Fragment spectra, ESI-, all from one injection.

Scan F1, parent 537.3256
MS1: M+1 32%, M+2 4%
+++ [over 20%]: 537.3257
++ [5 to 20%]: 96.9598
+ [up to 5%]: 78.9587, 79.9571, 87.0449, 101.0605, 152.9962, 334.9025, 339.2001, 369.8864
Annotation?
Likely formula C30H50O6S ([M-H]-, ion C30H49O6S-). Confidence 0.95. Observed at 699 s. CE 35.
Candidates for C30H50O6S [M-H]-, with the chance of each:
- CC(C)=CC(O)CC(C)C1CCC2(C)C3CCC4C(C)(CO)C(OS(=O)(=O)O)CCC45CC35CCC12C (0.13)
- not listed (0.87)

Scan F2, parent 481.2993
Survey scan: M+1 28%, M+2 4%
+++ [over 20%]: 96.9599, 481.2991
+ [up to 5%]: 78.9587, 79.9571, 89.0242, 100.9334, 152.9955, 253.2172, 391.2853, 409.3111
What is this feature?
Likely formula C27H46O5S ([M-H]-, ion C27H45O5S-). Class: Steroids and steroid derivatives. Confidence 0.99. Observed at 640 s. CE 35.
Candidates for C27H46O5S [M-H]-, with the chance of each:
- larsucosterol, CC(CCCC(C)(C)O)C1CCC2C3CC=C4CC(OS(=O)(=O)O)CCC4(C)C3CCC12C (0.45)
- CC(C)CCCC(C)C1CCC2C3CC4OC45CC(OS(=O)(=O)O)CCC5(C)C3CCC12C (0.07)
- hydroxycholesterol 3-sulfate, CC(C)C(O)CCC(C)C1CCC2C3CC=C4CC(OS(=O)(=O)O)CCC4(C)C3CCC12C (0.05)
- hydroxycholesterol 24-sulfate, CC(C)C(CCC(C)C1CCC2C3CC=C4CC(O)CCC4(C)C3CCC12C)OS(=O)(=O)O (0.04)
- CC(C)CCCC(C)C1CCC2C3C(O)C=C4CC(OS(=O)(=O)O)CCC4(C)C3CCC12C (0.04)
- not listed (0.35)

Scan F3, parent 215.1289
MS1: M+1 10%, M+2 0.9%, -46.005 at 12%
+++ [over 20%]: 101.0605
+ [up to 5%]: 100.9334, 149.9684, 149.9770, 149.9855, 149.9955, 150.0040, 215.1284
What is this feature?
Ion formula C11H19O4-; adduct and structure open. Confidence 0.97. Observed at 582 s. CE 35.

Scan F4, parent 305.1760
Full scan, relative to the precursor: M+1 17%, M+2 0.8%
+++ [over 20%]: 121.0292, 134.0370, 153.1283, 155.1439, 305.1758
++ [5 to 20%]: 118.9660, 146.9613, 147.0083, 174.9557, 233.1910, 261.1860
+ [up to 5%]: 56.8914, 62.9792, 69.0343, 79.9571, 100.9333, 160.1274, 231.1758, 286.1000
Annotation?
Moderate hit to Decyl hydrogen phthalate, CCCCCCCCCCOC(=O)c1ccccc1C(=O)O; C18H26O4 as [M-H]-. The formula is firmer than the structure. Chain, branch and double-bond positions are not determined. Belongs to Benzenoids / Benzene and substituted derivatives. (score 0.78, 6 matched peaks). Observed at 635 s. CE 35.

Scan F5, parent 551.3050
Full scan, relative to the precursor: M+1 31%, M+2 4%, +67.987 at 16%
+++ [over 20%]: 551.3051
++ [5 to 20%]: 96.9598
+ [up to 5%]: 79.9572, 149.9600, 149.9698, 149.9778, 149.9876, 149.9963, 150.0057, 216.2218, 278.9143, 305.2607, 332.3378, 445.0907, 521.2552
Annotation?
Unknown. Observed at 579 s. CE 35.

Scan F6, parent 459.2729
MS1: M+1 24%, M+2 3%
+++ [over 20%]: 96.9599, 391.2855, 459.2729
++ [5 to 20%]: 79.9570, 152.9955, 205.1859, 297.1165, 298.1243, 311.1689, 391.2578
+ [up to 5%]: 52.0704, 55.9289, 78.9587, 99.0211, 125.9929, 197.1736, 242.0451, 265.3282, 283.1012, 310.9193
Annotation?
Ion formula C25H40NaO6-; adduct and structure open. This ion alone may not settle the call. Confidence 0.98. Observed at 643 s. CE 35.

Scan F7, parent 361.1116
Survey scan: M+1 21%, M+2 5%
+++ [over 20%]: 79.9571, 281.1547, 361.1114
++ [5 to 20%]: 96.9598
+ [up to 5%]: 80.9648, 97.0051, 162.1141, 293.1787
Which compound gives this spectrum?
Likely formula C19H22O5S ([M-H]-, ion C19H21O5S-). Confidence 0.96. Observed at 707 s. CE 35.

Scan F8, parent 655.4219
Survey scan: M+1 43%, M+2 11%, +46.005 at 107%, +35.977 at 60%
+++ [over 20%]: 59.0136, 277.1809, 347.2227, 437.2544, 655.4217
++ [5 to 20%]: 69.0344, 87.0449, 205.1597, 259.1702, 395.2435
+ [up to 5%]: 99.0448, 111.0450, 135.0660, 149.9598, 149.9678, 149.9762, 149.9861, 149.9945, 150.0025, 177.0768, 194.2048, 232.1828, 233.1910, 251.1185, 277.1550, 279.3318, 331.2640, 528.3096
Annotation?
Ion formula C39H59O8-; adduct and structure open. Class: Benzene and substituted derivatives. Confidence 0.97. Observed at 675 s. CE 35.

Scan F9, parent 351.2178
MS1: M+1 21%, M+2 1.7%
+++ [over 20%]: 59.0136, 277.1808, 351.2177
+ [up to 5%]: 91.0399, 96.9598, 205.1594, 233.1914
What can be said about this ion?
Fragment formulas: 277.1808 C17H25O3-, 59.0136 C2H3O2-. Ion formula C20H31O5-; adduct and structure open. Confidence 1.00. Observed at 587 s. CE 35.

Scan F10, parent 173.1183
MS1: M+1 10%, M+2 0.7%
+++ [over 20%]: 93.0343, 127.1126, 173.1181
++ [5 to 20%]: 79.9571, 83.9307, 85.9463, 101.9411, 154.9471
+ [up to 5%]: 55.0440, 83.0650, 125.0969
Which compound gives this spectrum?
Ion formula C9H17O3-; adduct and structure open. Confidence 0.99. Observed at 564 s. CE 35.

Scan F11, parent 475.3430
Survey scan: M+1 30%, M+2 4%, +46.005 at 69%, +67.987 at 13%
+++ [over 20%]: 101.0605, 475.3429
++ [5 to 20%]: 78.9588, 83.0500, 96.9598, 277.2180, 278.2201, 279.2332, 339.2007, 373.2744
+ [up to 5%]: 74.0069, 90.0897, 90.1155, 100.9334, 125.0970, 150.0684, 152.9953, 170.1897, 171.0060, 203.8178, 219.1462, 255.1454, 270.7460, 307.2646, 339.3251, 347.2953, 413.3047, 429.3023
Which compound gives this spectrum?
Main product ions: 373.2744 C24H37O3-, 101.0605 C5H9O2-, 83.0500 C5H7O-. Ion formula C29H47O5-; adduct and structure open. Confidence 0.96. Observed at 637 s. CE 35.

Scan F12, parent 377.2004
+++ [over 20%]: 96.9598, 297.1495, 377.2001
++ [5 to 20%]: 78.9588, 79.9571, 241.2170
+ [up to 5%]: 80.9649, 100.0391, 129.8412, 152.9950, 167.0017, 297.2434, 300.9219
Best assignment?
Likely formula C18H34O6S ([M-H]-, ion C18H33O6S-). Confidence 0.96. Observed at 668 s. CE 35.
Candidates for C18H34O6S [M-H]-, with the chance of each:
- 12-sulfooxyoctadec-9-enoic acid, CCCCCCC(CC=CCCCCCCCC(=O)O)OS(=O)(=O)O (0.35)
- 18-sulfooxyoctadec-9-enoic acid, O=C(O)CCCCCCCC=CCCCCCCCCOS(=O)(=O)O (0.06)
- sulfo (Z)-octadec-9-eneperoxoate, CCCCCCCCC=CCCCCCCCC(=O)OOS(=O)(=O)O (0.06)
- 2-sulfooxyoctadec-9-enoic acid, CCCCCCCCC=CCCCCCCC(OS(=O)(=O)O)C(=O)O (0.04)
- not listed (0.49)

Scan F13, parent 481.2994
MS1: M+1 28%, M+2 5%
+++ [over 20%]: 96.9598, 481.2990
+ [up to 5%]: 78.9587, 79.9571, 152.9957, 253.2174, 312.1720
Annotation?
Likely formula C27H46O5S ([M-H]-, ion C27H45O5S-). Confidence 1.00. Observed at 663 s. CE 35.
Candidates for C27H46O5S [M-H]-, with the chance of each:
- larsucosterol, CC(CCCC(C)(C)O)C1CCC2C3CC=C4CC(OS(=O)(=O)O)CCC4(C)C3CCC12C (0.45)
- CC(C)CCCC(C)C1CCC2C3CC4OC45CC(OS(=O)(=O)O)CCC5(C)C3CCC12C (0.07)
- hydroxycholesterol 3-sulfate, CC(C)C(O)CCC(C)C1CCC2C3CC=C4CC(OS(=O)(=O)O)CCC4(C)C3CCC12C (0.05)
- hydroxycholesterol 24-sulfate, CC(C)C(CCC(C)C1CCC2C3CC=C4CC(O)CCC4(C)C3CCC12C)OS(=O)(=O)O (0.04)
- CC(C)CCCC(C)C1CCC2C3C(O)C=C4CC(OS(=O)(=O)O)CCC4(C)C3CCC12C (0.04)
- not listed (0.35)

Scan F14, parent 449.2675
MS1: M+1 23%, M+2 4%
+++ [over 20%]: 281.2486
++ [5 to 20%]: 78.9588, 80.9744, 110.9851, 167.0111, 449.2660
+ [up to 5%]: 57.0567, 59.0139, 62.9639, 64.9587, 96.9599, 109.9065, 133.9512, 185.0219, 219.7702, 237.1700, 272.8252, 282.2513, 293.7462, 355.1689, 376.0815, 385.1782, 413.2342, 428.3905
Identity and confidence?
Main product ions: 281.2486 C18H33O2-, 167.0111 C4H8O5P-, 78.9588 O3P-. Likely formula C22H43O7P ([M-H]-, ion C22H42O7P-). Class: Glycerophospholipids. Confidence 0.95. Observed at 686 s. CE 35.
Candidates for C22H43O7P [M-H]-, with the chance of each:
- CCCCCCCCC=CCCCCCCCC(=O)OCC(O)COP(=O)(O)OC (0.47)
- CCCCCCCCC=CCCCCCCCC(=O)OC(CO)COP(=O)(O)OC (0.17)
- (2-methoxy-3-phosphonooxypropyl) (Z)-octadec-9-enoate, CCCCCCCCC=CCCCCCCCC(=O)OCC(COP(=O)(O)O)OC (0.04)
- not listed (0.32)

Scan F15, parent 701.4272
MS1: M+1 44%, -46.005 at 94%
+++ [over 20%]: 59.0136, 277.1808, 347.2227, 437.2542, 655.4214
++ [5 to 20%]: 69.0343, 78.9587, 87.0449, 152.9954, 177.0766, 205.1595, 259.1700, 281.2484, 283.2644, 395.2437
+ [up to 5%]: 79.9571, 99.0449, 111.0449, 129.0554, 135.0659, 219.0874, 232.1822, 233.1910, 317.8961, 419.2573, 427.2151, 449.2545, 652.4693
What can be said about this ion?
Ion formula C40H61O10-; adduct and structure open. Confidence 0.97. Observed at 675 s. CE 35.

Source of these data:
Organism: Homo sapiens
MS platform: Thermo Fusion Tribrid Orbitrap
Material: colon biopsy
Clinical group: ulcerative colitis
Treatment: before FMT-AID
Sample metadata: chromatography: Reversed phase; ACQUITY UPLC CSH C18 (100 x 1 mm, 1.7 um); sample source: Biopsy; factor: Pre-FMT
Study: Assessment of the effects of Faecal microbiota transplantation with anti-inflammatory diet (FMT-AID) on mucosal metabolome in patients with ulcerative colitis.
